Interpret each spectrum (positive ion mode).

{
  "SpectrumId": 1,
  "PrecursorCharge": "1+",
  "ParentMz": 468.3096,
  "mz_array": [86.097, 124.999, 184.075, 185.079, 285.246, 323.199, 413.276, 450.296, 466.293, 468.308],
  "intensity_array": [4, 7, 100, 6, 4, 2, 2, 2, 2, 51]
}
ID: Ion formula C22H47NO7P+; adduct and structure open. Likely class: Glycerophospholipids. (p = 1.00). Retention time: 6.6 min.
Fragment ions: m/z 468.308 C22H47NO7P+ precursor | m/z 124.999 C2H6O4P+ | m/z 86.097 C5H12N+

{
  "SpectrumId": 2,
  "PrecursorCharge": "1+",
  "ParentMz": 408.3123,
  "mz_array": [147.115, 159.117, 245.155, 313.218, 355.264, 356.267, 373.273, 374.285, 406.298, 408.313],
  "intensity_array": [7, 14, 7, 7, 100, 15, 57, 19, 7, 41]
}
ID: Ion formula C24H42NO4+; adduct and structure open. Likely class: Steroids and steroid derivatives. (p = 0.91). Retention time: 6.6 min.
Fragment ions: m/z 408.313 C24H42NO4+ precursor | m/z 373.273 C24H37O3+ | m/z 355.264 C24H35O2+ | m/z 313.218 C21H29O2+ | m/z 159.117 C12H15+

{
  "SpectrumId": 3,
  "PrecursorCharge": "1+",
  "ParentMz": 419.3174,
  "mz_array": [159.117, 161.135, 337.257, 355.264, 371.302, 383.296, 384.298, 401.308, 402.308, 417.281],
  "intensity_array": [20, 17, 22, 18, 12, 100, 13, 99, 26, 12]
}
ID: C26H43O4+; most likely C26H42O4 as [M+H]+. No structure assigned. Likely class: Steroids and steroid derivatives. (p = 0.88). Retention time: 6.6 min.
Fragment ions: m/z 401.308 C26H41O3+ | m/z 383.296 C26H39O2+ | m/z 355.264 C24H35O2+ | m/z 337.257 C24H33O+ | m/z 159.117 C12H15+

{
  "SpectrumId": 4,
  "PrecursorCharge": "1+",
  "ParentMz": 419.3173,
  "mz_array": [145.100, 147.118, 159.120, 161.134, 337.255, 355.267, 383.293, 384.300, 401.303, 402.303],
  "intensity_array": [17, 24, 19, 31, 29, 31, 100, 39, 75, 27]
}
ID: C26H43O4+; most likely C26H42O4 as [M+H]+. No structure assigned. Likely class: Steroids and steroid derivatives. (p = 0.88). Retention time: 6.6 min.
Fragment ions: m/z 401.303 C26H41O3+ | m/z 383.293 C26H39O2+ | m/z 355.267 C24H35O2+ | m/z 337.255 C24H33O+ | m/z 161.134 C12H17+ | m/z 147.118 C11H15+ | m/z 145.100 C11H13+

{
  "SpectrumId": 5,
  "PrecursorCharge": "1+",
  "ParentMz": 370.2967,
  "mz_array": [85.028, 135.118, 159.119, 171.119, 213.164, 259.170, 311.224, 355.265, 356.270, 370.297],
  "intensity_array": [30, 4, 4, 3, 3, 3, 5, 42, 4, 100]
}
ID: acylcarnitine; CAR 14:1; C21H39NO4; [M+H]+. Double-bond position and branching are not determined. Retention time: 6.7 min.
Fragment ions: m/z 370.297 C21H40NO4+ precursor | m/z 311.224 C18H31O4+ | m/z 171.119 C13H15+ | m/z 159.119 C12H15+ | m/z 135.118 C10H15+ | m/z 85.028 C4H5O2+

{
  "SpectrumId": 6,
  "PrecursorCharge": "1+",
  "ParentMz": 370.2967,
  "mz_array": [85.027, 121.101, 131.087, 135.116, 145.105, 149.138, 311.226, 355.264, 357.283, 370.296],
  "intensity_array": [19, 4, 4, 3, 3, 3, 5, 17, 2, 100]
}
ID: acylcarnitine; CAR 14:1; C21H39NO4; [M+H]+. The chain is known only by its carbons and double bonds. Retention time: 6.7 min.
Fragment ions: m/z 370.296 C21H40NO4+ precursor | m/z 311.226 C18H31O4+ | m/z 135.116 C10H15+ | m/z 131.087 C10H11+ | m/z 121.101 C9H13+ | m/z 85.027 C4H5O2+

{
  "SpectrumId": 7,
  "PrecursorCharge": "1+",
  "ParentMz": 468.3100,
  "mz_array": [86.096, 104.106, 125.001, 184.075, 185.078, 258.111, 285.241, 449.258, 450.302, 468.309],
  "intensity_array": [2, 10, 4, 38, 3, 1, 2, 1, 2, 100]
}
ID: Level 3: LPC 14:0 | C22H46NO7P | [M+H]+. Retention time: 6.8 min.
Fragment ions: m/z 468.309 C22H47NO7P+ precursor | m/z 450.302 C22H45NO6P+ | m/z 285.241 C17H33O3+ | m/z 125.001 C2H6O4P+ | m/z 104.106 C5H14NO+ | m/z 86.096 C5H12N+

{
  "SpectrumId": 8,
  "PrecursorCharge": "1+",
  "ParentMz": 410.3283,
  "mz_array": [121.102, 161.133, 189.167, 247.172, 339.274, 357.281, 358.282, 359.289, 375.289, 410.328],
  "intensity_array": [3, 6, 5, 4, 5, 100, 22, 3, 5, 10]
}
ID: [M+NH4]+ of C24H40O4. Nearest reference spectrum Deoxycholic acid, CC(CCC(=O)O)C1CCC2C3CCC4CC(O)CCC4(C)C3CC(O)C12C; the fit is partial, so an isomer is as likely. Could also be ChenoDeoxyCholic acid (CC(CCC(=O)O)C1CCC2C3C(O)CC4CC(O)CCC4(C)C3CCC12C). (Steroids and steroid derivatives). Retention time: 6.8 min.
Fragment ions: m/z 410.328 C24H44NO4+ precursor | m/z 375.289 C24H39O3+ | m/z 357.281 C24H37O2+ | m/z 189.167 C14H21+ | m/z 161.133 C12H17+ | m/z 121.102 C9H13+

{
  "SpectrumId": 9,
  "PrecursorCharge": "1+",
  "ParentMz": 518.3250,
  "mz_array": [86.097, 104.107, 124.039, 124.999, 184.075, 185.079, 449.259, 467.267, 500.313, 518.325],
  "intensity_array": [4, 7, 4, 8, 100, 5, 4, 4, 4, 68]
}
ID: lysophosphatidylcholine; LPC 18:3; C26H48NO7P; [M+H]+. Retention time: 6.9 min.
Fragment ions: m/z 518.325 C26H49NO7P+ precursor | m/z 124.999 C2H6O4P+ | m/z 124.039 C6H6NO2+ | m/z 104.107 C5H14NO+ | m/z 86.097 C5H12N+

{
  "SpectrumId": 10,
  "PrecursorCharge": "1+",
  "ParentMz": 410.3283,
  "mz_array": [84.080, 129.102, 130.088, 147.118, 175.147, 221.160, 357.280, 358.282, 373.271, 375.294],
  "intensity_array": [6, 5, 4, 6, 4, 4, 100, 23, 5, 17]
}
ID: Ion formula C24H44NO4+; adduct and structure open. Likely class: Steroids and steroid derivatives. (p = 1.00). Retention time: 6.9 min.
Fragment ions: m/z 375.294 C24H39O3+ | m/z 357.280 C24H37O2+ | m/z 175.147 C13H19+ | m/z 147.118 C11H15+

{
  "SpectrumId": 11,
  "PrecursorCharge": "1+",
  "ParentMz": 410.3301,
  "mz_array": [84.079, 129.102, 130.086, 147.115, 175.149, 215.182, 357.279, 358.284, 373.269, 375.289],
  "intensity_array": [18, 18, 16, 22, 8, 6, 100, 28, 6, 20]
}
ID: Ion formula C24H44NO4+; adduct and structure open. Likely class: Steroids and steroid derivatives. (p = 0.97). Retention time: 6.9 min.
Possible structures for C24H40O4 [M+NH4]+ (probability): ChenoDeoxyCholic acid, CC(CCC(=O)O)C1CCC2C3C(O)CC4CC(O)CCC4(C)C3CCC12C 11% | Hyodeoxycholic acid, CC(CCC(=O)O)C1CCC2C3CC(O)C4CC(O)CCC4(C)C3CCC12C 6% | Deoxycholic acid, CC(CCC(=O)O)C1CCC2C3CCC4CC(O)CCC4(C)C3CC(O)C12C 4% | CC(CC(=O)O)C1CCC2C3CC(O)CC4CC(O)CCC4(C)C3CCC12C 3% | other 76%
Fragment ions: m/z 375.289 C24H39O3+ | m/z 357.279 C24H37O2+ | m/z 215.182 C16H23+ | m/z 175.149 C13H19+

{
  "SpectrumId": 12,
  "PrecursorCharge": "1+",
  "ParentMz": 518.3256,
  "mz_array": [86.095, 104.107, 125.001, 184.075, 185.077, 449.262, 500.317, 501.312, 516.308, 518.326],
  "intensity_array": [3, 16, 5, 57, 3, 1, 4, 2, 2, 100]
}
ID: Lipid: LPC 18:3 (C26H48NO7P, [M+H]+). Retention time: 7.0 min.
Fragment ions: m/z 518.326 C26H49NO7P+ precursor | m/z 500.317 C26H47NO6P+ | m/z 125.001 C2H6O4P+ | m/z 104.107 C5H14NO+ | m/z 86.095 C5H12N+

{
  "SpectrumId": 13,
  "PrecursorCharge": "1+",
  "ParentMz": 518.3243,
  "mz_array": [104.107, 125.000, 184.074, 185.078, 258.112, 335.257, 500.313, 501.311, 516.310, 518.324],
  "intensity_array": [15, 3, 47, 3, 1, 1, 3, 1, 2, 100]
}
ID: [M+H]+ of LPC 18:3, C26H48NO7P (rule-based lipid annotation). Retention time: 7.0 min.
Fragment ions: m/z 518.324 C26H49NO7P+ precursor | m/z 500.313 C26H47NO6P+ | m/z 125.000 C2H6O4P+ | m/z 104.107 C5H14NO+

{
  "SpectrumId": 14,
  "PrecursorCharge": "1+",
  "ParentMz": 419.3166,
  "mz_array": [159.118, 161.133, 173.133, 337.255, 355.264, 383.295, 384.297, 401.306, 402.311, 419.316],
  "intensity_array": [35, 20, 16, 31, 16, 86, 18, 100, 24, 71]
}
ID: Level 3: related to the [M+H]+ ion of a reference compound, COC(=O)CCC(C)C1CCC2C3CC(=O)C4CC(O)CCC4(C)C3CCC12C, with +CH2 (+14.0157 Da). Ion C26H43O4+, neutral C26H42O4. Reads as one more CH2 (methylated form or homolog). The link is tentative. Retention time: 7.0 min.
Fragment ions: m/z 419.316 C26H43O4+ precursor | m/z 401.306 C26H41O3+ | m/z 383.295 C26H39O2+ | m/z 355.264 C24H35O2+ | m/z 337.255 C24H33O+ | m/z 173.133 C13H17+ | m/z 161.133 C12H17+ | m/z 159.118 C12H15+

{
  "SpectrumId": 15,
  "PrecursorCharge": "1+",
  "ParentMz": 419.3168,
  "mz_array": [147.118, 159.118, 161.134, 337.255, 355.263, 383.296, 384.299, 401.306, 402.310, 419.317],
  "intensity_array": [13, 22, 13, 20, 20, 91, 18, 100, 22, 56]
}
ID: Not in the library, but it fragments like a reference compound (COC(=O)CCC(C)C1CCC2C3CC(=O)C4CC(O)CCC4(C)C3CCC12C) offset by +14.0157 = +CH2. So [M+H]+ of C26H42O4. Reads as one more CH2 (methylated form or homolog). The link is tentative. Retention time: 7.0 min.
Fragment ions: m/z 419.317 C26H43O4+ precursor | m/z 401.306 C26H41O3+ | m/z 383.296 C26H39O2+ | m/z 355.263 C24H35O2+ | m/z 337.255 C24H33O+ | m/z 161.134 C12H17+ | m/z 159.118 C12H15+ | m/z 147.118 C11H15+

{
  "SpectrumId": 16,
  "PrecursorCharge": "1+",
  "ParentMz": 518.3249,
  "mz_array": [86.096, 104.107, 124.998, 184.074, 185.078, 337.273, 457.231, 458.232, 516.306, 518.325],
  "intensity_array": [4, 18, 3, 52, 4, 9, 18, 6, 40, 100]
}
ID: LPC 18:3, C26H48NO7P, [M+H]+; lysophosphatidylcholine by its class-specific fragments. Retention time: 7.1 min.
Fragment ions: m/z 518.325 C26H49NO7P+ precursor | m/z 337.273 C21H37O3+ | m/z 104.107 C5H14NO+ | m/z 86.096 C5H12N+

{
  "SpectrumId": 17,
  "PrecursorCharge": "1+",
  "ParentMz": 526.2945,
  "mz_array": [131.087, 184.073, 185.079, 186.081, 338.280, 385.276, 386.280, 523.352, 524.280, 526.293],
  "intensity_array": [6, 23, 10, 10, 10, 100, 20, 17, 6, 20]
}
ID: Ion formula C27H45NO7P+; adduct and structure open. Likely class: Glycerophospholipids. (p = 0.99). Retention time: 7.2 min.
Fragment ions: m/z 526.293 C27H45NO7P+ precursor | m/z 385.276 C25H37O3+ | m/z 184.073 C5H15NO4P+ | m/z 131.087 C10H11+

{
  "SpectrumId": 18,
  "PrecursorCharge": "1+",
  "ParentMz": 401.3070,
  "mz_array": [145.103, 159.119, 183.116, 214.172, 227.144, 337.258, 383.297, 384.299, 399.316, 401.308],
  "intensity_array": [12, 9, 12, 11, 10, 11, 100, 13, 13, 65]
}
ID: Ion formula C26H41O3+; adduct and structure open. (p = 0.97). Retention time: 7.3 min.
Fragment ions: m/z 401.308 C26H41O3+ precursor | m/z 383.297 C26H39O2+ | m/z 337.258 C24H33O+ | m/z 227.144 C16H19O+ | m/z 183.116 C14H15+ | m/z 159.119 C12H15+ | m/z 145.103 C11H13+

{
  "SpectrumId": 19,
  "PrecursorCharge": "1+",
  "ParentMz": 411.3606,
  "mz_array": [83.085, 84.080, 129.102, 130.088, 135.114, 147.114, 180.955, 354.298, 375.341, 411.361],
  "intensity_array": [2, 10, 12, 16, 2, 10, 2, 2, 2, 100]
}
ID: [M+H]+ of C24H46N2O3. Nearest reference: FA 18:1 amide of lysine; the fit is partial. Belongs to N-acyl amide. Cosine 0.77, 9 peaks. Retention time: 7.4 min.
Fragment ions: m/z 411.361 C24H47N2O3+ precursor | m/z 375.341 C24H43N2O+ | m/z 147.114 C6H15N2O2+ | m/z 135.114 C5H15N2O2+ | m/z 130.088 C6H12NO2+ | m/z 129.102 C6H13N2O+ | m/z 84.080 C5H10N+ | m/z 83.085 C6H11+

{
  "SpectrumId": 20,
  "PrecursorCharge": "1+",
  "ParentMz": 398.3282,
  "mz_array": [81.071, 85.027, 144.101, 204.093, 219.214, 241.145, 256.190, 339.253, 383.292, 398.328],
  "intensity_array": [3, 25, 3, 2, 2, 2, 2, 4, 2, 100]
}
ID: acylcarnitine; CAR 16:1; C23H43NO4; [M+H]+. Double-bond position and branching are not determined. Retention time: 7.4 min.
Fragment ions: m/z 398.328 C23H44NO4+ precursor | m/z 339.253 C20H35O4+ | m/z 256.190 C14H26NO3+ | m/z 241.145 C13H21O4+ | m/z 219.214 C16H27+ | m/z 144.101 C7H14NO2+ | m/z 85.027 C4H5O2+ | m/z 81.071 C6H9+

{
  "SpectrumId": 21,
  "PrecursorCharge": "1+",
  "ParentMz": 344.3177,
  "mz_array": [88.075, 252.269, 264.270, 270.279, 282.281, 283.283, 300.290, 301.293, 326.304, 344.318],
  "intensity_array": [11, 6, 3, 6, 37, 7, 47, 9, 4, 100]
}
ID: C20H42NO3+; most likely C20H41NO3 as [M+H]+. No structure assigned. (p = 0.73). Retention time: 7.5 min.
Possible structures for C20H41NO3 [M+H]+ (probability): 4-(hydroxymethyl)-2-methyl-6-tetradecyl-1,3-oxazinan-5-ol, CCCCCCCCCCCCCCC1OC(C)NC(CO)C1O 10% | other 90%
Fragment ions: m/z 344.318 C20H42NO3+ precursor | m/z 326.304 C20H40NO2+ | m/z 300.290 C18H38NO2+ | m/z 282.281 C18H36NO+ | m/z 270.279 C17H36NO+ | m/z 264.270 C18H34N+ | m/z 252.269 C17H34N+ | m/z 88.075 C4H10NO+

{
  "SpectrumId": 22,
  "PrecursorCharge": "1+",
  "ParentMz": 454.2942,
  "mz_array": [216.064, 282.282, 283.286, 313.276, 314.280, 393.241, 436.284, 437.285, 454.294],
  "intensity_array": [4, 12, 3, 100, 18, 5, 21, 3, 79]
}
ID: lysophosphatidylethanolamine; LPE 16:0; C21H44NO7P; [M+H]+. Retention time: 7.5 min.
Fragment ions: m/z 454.294 C21H45NO7P+ precursor | m/z 436.284 C21H43NO6P+ | m/z 393.241 C19H38O6P+ | m/z 313.276 C19H37O3+ | m/z 282.282 C18H36NO+

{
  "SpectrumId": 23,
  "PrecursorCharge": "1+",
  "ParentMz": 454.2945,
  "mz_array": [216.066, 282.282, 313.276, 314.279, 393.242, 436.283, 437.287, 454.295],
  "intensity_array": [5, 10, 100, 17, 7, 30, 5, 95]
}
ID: Lipid: LPE 16:0 (C21H44NO7P, [M+H]+). Retention time: 7.5 min.
Fragment ions: m/z 454.295 C21H45NO7P+ precursor | m/z 436.283 C21H43NO6P+ | m/z 393.242 C19H38O6P+ | m/z 313.276 C19H37O3+ | m/z 282.282 C18H36NO+

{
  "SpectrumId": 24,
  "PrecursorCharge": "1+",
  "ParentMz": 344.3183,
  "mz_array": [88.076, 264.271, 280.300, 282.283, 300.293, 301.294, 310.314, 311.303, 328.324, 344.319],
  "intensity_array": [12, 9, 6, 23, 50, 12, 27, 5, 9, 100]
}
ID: Ion formula C20H42NO3+; adduct and structure open. (p = 0.93). Retention time: 7.6 min.
Fragment ions: m/z 344.319 C20H42NO3+ precursor | m/z 300.293 C18H38NO2+ | m/z 282.283 C18H36NO+ | m/z 280.300 C19H38N+ | m/z 264.271 C18H34N+ | m/z 88.076 C4H10NO+

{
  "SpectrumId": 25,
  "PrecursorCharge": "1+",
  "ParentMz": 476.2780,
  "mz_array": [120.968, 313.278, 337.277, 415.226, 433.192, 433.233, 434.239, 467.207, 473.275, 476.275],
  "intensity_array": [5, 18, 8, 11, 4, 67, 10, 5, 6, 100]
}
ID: Level 3: C21H44NO7P | [M+Na]+ | LPE 16:0 or isomer. Belongs to lysophosphatidylethanolamine. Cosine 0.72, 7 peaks. Retention time: 7.6 min.
Fragment ions: m/z 476.275 C21H44NNaO7P+ precursor | m/z 433.233 C19H39NaO7P+ | m/z 415.226 C19H37NaO6P+ | m/z 313.278 C19H37O3+ | m/z 120.968 C2H2O4P+

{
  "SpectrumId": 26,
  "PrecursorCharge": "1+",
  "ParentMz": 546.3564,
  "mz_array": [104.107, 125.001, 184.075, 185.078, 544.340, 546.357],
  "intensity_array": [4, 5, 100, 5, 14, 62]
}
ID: lysophosphatidylcholine; LPC 20:3; C28H52NO7P; [M+H]+. Retention time: 7.6 min.
Fragment ions: m/z 546.357 C28H53NO7P+ precursor | m/z 125.001 C2H6O4P+

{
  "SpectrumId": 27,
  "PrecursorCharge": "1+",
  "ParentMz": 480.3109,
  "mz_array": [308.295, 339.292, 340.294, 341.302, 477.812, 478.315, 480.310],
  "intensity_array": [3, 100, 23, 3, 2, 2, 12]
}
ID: Level 3: LPE 18:1 | C23H46NO7P | [M+H]+. Retention time: 7.7 min.
Fragment ions: m/z 480.310 C23H47NO7P+ precursor | m/z 339.292 C21H39O3+

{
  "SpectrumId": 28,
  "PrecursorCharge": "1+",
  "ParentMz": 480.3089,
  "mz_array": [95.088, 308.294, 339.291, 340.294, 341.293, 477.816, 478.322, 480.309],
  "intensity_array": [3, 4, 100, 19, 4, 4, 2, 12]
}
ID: [M+H]+ of LPE 18:1, C23H46NO7P (rule-based lipid annotation). Retention time: 7.7 min.
Fragment ions: m/z 480.309 C23H47NO7P+ precursor | m/z 339.291 C21H39O3+

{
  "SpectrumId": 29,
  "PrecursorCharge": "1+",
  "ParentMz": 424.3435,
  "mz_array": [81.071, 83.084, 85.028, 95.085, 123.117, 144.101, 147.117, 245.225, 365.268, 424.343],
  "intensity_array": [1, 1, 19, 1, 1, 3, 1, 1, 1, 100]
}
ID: Ion formula C25H46NO4+; adduct and structure open. Likely class: Fatty Acyls. (p = 1.00). Retention time: 7.7 min.
Fragment ions: m/z 424.343 C25H46NO4+ precursor | m/z 365.268 C22H37O4+ | m/z 147.117 C11H15+ | m/z 144.101 C7H14NO2+ | m/z 123.117 C9H15+ | m/z 95.085 C7H11+ | m/z 85.028 C4H5O2+ | m/z 83.084 C6H11+ | m/z 81.071 C6H9+

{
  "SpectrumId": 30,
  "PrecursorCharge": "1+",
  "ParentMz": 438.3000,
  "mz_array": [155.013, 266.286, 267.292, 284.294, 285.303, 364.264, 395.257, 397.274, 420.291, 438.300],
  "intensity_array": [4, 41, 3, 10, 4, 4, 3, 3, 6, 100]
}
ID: Level 3: C21H44NO6P | [M+H]+ | LPE O-16:1 or isomer. Compound class: ether lysophosphatidylethanolamine. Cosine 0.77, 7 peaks. Retention time: 7.8 min.
Fragment ions: m/z 438.300 C21H45NO6P+ precursor | m/z 420.291 C21H43NO5P+ | m/z 284.294 C18H38NO+ | m/z 266.286 C18H36N+

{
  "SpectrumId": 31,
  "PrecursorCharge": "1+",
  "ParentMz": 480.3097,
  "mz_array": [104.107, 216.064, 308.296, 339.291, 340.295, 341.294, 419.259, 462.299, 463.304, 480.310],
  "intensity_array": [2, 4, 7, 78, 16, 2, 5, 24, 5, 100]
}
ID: Level 3: LPE 18:1 | C23H46NO7P | [M+H]+. Retention time: 7.8 min.
Fragment ions: m/z 480.310 C23H47NO7P+ precursor | m/z 462.299 C23H45NO6P+ | m/z 419.259 C21H40O6P+ | m/z 339.291 C21H39O3+ | m/z 308.296 C20H38NO+

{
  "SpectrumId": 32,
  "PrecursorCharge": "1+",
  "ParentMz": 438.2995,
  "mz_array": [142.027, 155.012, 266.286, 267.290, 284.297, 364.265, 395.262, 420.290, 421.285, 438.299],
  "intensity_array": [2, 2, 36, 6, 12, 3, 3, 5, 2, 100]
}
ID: [M+H]+ of C21H44NO6P. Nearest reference: LPE O-16:1; the fit is partial. Belongs to ether lysophosphatidylethanolamine. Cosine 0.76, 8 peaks. Retention time: 7.8 min.
Fragment ions: m/z 438.299 C21H45NO6P+ precursor | m/z 420.290 C21H43NO5P+ | m/z 284.297 C18H38NO+ | m/z 266.286 C18H36N+ | m/z 142.027 C2H9NO4P+

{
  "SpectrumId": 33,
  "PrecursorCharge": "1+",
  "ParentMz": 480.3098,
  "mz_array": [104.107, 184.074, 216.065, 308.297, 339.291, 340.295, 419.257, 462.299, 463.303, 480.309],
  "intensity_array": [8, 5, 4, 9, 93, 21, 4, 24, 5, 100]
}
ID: Ion formula C23H47NO7P+; adduct and structure open. Likely class: Glycerophospholipids. (p = 1.00). Retention time: 7.8 min.
Fragment ions: m/z 480.309 C23H47NO7P+ precursor | m/z 462.299 C23H45NO6P+ | m/z 419.257 C21H40O6P+ | m/z 339.291 C21H39O3+ | m/z 308.297 C20H38NO+ | m/z 104.107 C5H14NO+

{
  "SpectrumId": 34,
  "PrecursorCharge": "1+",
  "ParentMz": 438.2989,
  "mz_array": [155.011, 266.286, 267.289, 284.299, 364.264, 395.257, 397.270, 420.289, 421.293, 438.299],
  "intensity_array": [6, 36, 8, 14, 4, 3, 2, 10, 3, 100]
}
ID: C21H45NO6P+; most likely C21H44NO6P as [M+H]+. No structure assigned. Likely class: Glycerophospholipids. (p = 0.93). Retention time: 7.8 min.
Fragment ions: m/z 438.299 C21H45NO6P+ precursor | m/z 420.289 C21H43NO5P+ | m/z 397.270 C19H42O6P+ | m/z 395.257 C19H40O6P+ | m/z 364.264 C18H39NO4P+ | m/z 266.286 C18H36N+

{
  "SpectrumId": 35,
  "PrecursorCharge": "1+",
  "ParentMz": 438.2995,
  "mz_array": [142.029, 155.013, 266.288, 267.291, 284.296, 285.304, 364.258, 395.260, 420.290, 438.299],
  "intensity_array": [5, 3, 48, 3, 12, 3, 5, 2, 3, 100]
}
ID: Tentative: LPE O-16:1 (C21H44NO6P, [M+H]+). Compound class: ether lysophosphatidylethanolamine. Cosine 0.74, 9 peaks. Retention time: 7.9 min.
Fragment ions: m/z 438.299 C21H45NO6P+ precursor | m/z 364.258 C18H39NO4P+ | m/z 284.296 C18H38NO+ | m/z 266.288 C18H36N+

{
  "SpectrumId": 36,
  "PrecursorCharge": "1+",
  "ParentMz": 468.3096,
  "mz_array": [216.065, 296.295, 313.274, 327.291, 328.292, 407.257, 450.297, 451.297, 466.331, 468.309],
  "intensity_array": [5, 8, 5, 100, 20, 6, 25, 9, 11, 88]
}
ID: Lipid: LPE 17:0 (C22H46NO7P, [M+H]+). Retention time: 8.0 min.
Fragment ions: m/z 468.309 C22H47NO7P+ precursor | m/z 450.297 C22H45NO6P+ | m/z 407.257 C20H40O6P+ | m/z 327.291 C20H39O3+ | m/z 313.274 C19H37O3+ | m/z 296.295 C19H38NO+

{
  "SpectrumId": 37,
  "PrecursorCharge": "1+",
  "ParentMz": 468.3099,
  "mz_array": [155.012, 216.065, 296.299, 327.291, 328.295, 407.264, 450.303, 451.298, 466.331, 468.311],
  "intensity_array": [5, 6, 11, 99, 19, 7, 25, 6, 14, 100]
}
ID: Fragments are those of a lysophosphatidylethanolamine. Mass fits LPE 17:0, C22H46NO7P, as [M+H]+. Retention time: 8.0 min.
Fragment ions: m/z 468.311 C22H47NO7P+ precursor | m/z 450.303 C22H45NO6P+ | m/z 327.291 C20H39O3+ | m/z 296.299 C19H38NO+

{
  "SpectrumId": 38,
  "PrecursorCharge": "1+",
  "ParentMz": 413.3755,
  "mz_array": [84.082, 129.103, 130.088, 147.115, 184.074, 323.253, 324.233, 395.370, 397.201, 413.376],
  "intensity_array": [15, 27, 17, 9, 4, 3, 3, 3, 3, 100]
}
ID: C24H49N2O3+; most likely C24H48N2O3 as [M+H]+. No structure assigned. Likely class: Carboxylic acids and derivatives. (p = 0.98). Retention time: 8.0 min.
Possible structures for C24H48N2O3 [M+H]+ (probability): 2-amino-6-(octadecanoylamino)hexanoic acid, CCCCCCCCCCCCCCCCCC(=O)NCCCCC(N)C(=O)O 39% | Lys-C18:0, CCCCCCCCCCCCCCCCCC(=O)NC(CCCCN)C(=O)O 11% | other 50%
Fragment ions: m/z 413.376 C24H49N2O3+ precursor | m/z 147.115 C6H15N2O2+ | m/z 130.088 C6H12NO2+ | m/z 129.103 C6H13N2O+ | m/z 84.082 C5H10N+

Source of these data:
Organism or sample type: Mus musculus
Instrument: maXis
Sample: material: feces; treatment: high-fat diet; antibiotics: none; strain: C57Bl/6; health: SI, NASH, obese; time: 11 months; extract: ethanol-water (9:1); method: reverse phase C18, ESI positive, maXis Impact HD
Title: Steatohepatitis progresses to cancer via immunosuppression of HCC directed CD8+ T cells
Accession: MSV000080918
